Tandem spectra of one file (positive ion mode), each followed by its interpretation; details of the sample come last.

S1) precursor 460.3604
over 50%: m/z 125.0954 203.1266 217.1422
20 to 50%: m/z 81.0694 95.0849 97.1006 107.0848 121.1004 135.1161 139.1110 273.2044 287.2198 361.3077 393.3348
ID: Likely formula C25H46O6 ([M+NH4]+, ion C25H50NO6+). tR 11.5 min.
Assigned peaks: m/z 81.0694 C6H9+ | m/z 95.0849 C7H11+ | m/z 97.1006 C7H13+ | m/z 107.0848 C8H11+ | m/z 121.1004 C9H13+ | m/z 125.0954 C8H13O+ | m/z 135.1161 C10H15+ | m/z 139.1110 C9H15O+ | m/z 203.1266 C10H19O4+ | m/z 217.1422 C11H21O4+ | m/z 273.2044 C15H29O4+ | m/z 287.2198 C16H31O4+ | m/z 361.3077 C24H41O2+

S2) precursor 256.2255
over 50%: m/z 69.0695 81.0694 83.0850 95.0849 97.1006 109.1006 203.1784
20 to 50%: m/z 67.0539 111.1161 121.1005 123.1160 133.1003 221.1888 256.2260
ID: Ion formula C15H30NO2+; adduct and structure open. tR 11.4 min.
Assigned peaks: m/z 67.0539 C5H7+ | m/z 69.0695 C5H9+ | m/z 81.0694 C6H9+ | m/z 83.0850 C6H11+ | m/z 95.0849 C7H11+ | m/z 97.1006 C7H13+ | m/z 109.1006 C8H13+ | m/z 111.1161 C8H15+ | m/z 121.1005 C9H13+ | m/z 123.1160 C9H15+ | m/z 133.1003 C10H13+ | m/z 203.1784 C15H23+ | m/z 221.1888 C15H25O+ | m/z 256.2260 C15H30NO2+ (precursor)

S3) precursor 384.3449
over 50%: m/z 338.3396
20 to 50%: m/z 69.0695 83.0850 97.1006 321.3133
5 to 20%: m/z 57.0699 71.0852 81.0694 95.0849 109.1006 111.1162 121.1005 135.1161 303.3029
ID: Likely formula C23H45NO3 ([M+H]+, ion C23H46NO3+). tR 11.5 min.
Assigned peaks: m/z 57.0699 C4H9+ | m/z 69.0695 C5H9+ | m/z 71.0852 C5H11+ | m/z 81.0694 C6H9+ | m/z 83.0850 C6H11+ | m/z 95.0849 C7H11+ | m/z 97.1006 C7H13+ | m/z 109.1006 C8H13+ | m/z 111.1162 C8H15+ | m/z 121.1005 C9H13+ | m/z 135.1161 C10H15+ | m/z 303.3029 C22H39+ | m/z 321.3133 C22H41O+ | m/z 338.3396 C22H44NO+
Ranked candidates for C23H45NO3 [M+H]+: 23-amino-23-oxotricosanoic acid, NC(=O)CCCCCCCCCCCCCCCCCCCCCC(=O)O 14% | other 86%

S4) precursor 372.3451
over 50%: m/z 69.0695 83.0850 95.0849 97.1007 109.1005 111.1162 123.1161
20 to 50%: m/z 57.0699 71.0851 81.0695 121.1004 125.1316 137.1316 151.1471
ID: Likely formula C22H42O3 ([M+NH4]+, ion C22H46NO3+). tR 11.4 min.
Assigned peaks: m/z 57.0699 C4H9+ | m/z 69.0695 C5H9+ | m/z 71.0851 C5H11+ | m/z 81.0695 C6H9+ | m/z 83.0850 C6H11+ | m/z 95.0849 C7H11+ | m/z 97.1007 C7H13+ | m/z 109.1005 C8H13+ | m/z 111.1162 C8H15+ | m/z 121.1004 C9H13+ | m/z 123.1161 C9H15+ | m/z 125.1316 C9H17+ | m/z 137.1316 C10H17+ | m/z 151.1471 C11H19+

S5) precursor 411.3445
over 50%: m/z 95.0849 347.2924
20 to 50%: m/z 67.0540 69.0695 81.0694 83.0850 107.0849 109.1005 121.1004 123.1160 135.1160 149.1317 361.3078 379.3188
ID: Likely formula C25H46O4 ([M+H]+, ion C25H47O4+). tR 11.4 min.
Assigned peaks: m/z 67.0540 C5H7+ | m/z 69.0695 C5H9+ | m/z 81.0694 C6H9+ | m/z 83.0850 C6H11+ | m/z 95.0849 C7H11+ | m/z 107.0849 C8H11+ | m/z 109.1005 C8H13+ | m/z 121.1004 C9H13+ | m/z 123.1160 C9H15+ | m/z 135.1160 C10H15+ | m/z 149.1317 C11H17+ | m/z 347.2924 C23H39O2+ | m/z 361.3078 C24H41O2+ | m/z 379.3188 C24H43O3+
Ranked candidates for C25H46O4 [M+H]+: COC(=O)CCCCCCCCCC=CCCCCCCCCCCC(=O)OC (in silico) 14% | other 86%

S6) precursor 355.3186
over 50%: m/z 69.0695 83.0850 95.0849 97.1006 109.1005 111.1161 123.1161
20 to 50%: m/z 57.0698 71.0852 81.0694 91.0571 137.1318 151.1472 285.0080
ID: Likely formula C22H42O3 ([M+H]+, ion C22H43O3+). tR 11.4 min.
Assigned peaks: m/z 57.0698 C4H9+ | m/z 69.0695 C5H9+ | m/z 71.0852 C5H11+ | m/z 81.0694 C6H9+ | m/z 83.0850 C6H11+ | m/z 95.0849 C7H11+ | m/z 97.1006 C7H13+ | m/z 109.1005 C8H13+ | m/z 111.1161 C8H15+ | m/z 123.1161 C9H15+ | m/z 137.1318 C10H17+ | m/z 151.1472 C11H19+

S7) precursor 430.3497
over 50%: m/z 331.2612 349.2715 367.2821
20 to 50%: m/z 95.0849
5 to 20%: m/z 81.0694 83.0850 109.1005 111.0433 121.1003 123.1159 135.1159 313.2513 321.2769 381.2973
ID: Likely formula C24H44O5 ([M+NH4]+, ion C24H48NO5+). tR 11.4 min.
Assigned peaks: m/z 81.0694 C6H9+ | m/z 83.0850 C6H11+ | m/z 95.0849 C7H11+ | m/z 109.1005 C8H13+ | m/z 111.0433 C6H7O2+ | m/z 121.1003 C9H13+ | m/z 123.1159 C9H15+ | m/z 135.1159 C10H15+ | m/z 313.2513 C22H33O+ | m/z 321.2769 C21H37O2+ | m/z 331.2612 C22H35O2+ | m/z 349.2715 C22H37O3+ | m/z 367.2821 C22H39O4+ | m/z 381.2973 C23H41O4+
Ranked candidates for C24H44O5 [M+NH4]+: CCCCCCCCCCCCCCCCC1(OC)C=CC(CC(=O)OC)OO1 17% | other 83%

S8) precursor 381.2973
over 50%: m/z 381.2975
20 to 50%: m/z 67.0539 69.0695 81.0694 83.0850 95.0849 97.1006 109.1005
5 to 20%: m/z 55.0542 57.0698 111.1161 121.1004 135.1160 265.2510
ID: Ion formula C23H41O4+; adduct and structure open. Co-elutes with S7, which gives this ion as a fragment: possibly formed in the source. tR 11.4 min.
Assigned peaks: m/z 55.0542 C4H7+ | m/z 57.0698 C4H9+ | m/z 67.0539 C5H7+ | m/z 69.0695 C5H9+ | m/z 81.0694 C6H9+ | m/z 83.0850 C6H11+ | m/z 95.0849 C7H11+ | m/z 97.1006 C7H13+ | m/z 109.1005 C8H13+ | m/z 111.1161 C8H15+ | m/z 121.1004 C9H13+ | m/z 135.1160 C10H15+ | m/z 265.2510 C18H33O+ | m/z 381.2975 C23H41O4+ (precursor)

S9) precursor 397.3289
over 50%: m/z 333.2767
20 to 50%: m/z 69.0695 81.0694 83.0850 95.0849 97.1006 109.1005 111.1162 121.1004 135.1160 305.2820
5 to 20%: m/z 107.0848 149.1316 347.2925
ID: Ion formula C24H45O4+; adduct and structure open. tR 11.5 min.
Assigned peaks: m/z 69.0695 C5H9+ | m/z 81.0694 C6H9+ | m/z 83.0850 C6H11+ | m/z 95.0849 C7H11+ | m/z 97.1006 C7H13+ | m/z 107.0848 C8H11+ | m/z 109.1005 C8H13+ | m/z 111.1162 C8H15+ | m/z 121.1004 C9H13+ | m/z 135.1160 C10H15+ | m/z 149.1316 C11H17+ | m/z 305.2820 C21H37O+ | m/z 333.2767 C22H37O2+ | m/z 347.2925 C23H39O2+

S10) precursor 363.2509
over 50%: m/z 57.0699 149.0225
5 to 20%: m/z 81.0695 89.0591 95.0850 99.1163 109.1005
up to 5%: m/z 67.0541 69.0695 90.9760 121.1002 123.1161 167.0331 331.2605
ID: Ion formula C22H35O4+; adduct and structure open. Class: Benzene and substituted derivatives. tR 11.5 min.
Assigned peaks: m/z 57.0699 C4H9+ | m/z 81.0695 C6H9+ | m/z 95.0850 C7H11+ | m/z 99.1163 C7H15+ | m/z 109.1005 C8H13+ | m/z 149.0225 C8H5O3+
Ranked candidates for C22H34O4 [M+H]+: Diisoheptyl phthalate, CC(C)CCCCOC(=O)c1ccccc1C(=O)OCCCCC(C)C 9% | Diheptyl phthalate, CCCCCCCOC(=O)c1ccccc1C(=O)OCCCCCCC 3% | other 88%

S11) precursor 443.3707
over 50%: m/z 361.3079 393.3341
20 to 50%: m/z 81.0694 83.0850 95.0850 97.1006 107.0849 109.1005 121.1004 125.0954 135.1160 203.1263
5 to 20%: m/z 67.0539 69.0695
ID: Likely formula C26H50O5 ([M+H]+, ion C26H51O5+). tR 11.5 min.
Assigned peaks: m/z 67.0539 C5H7+ | m/z 69.0695 C5H9+ | m/z 81.0694 C6H9+ | m/z 83.0850 C6H11+ | m/z 95.0850 C7H11+ | m/z 97.1006 C7H13+ | m/z 107.0849 C8H11+ | m/z 109.1005 C8H13+ | m/z 121.1004 C9H13+ | m/z 125.0954 C8H13O+ | m/z 135.1160 C10H15+ | m/z 203.1263 C10H19O4+ | m/z 361.3079 C24H41O2+ | m/z 393.3341 C25H45O3+

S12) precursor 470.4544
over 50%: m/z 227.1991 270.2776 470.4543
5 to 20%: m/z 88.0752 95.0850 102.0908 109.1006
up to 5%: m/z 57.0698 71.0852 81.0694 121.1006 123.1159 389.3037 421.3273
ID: Ion formula C29H60NO3+; adduct and structure open. tR 11.5 min.
Assigned peaks: m/z 57.0698 C4H9+ | m/z 71.0852 C5H11+ | m/z 81.0694 C6H9+ | m/z 95.0850 C7H11+ | m/z 109.1006 C8H13+ | m/z 121.1006 C9H13+ | m/z 123.1159 C9H15+ | m/z 227.1991 C14H27O2+ | m/z 270.2776 C17H36NO+ | m/z 470.4543 C29H60NO3+ (precursor)

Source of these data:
Listed for the study as a whole: environmental samples, Synechococcus
Acquired on: Q Exactive Plus
Preparation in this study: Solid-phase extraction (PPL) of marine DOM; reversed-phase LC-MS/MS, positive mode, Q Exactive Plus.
Material: marine dissolved organic matter
Method: positive mode MS2, Q Exactive Plus
Data set: DOM Inter-Laboratory-LCMS-2021-Lab030
Accession: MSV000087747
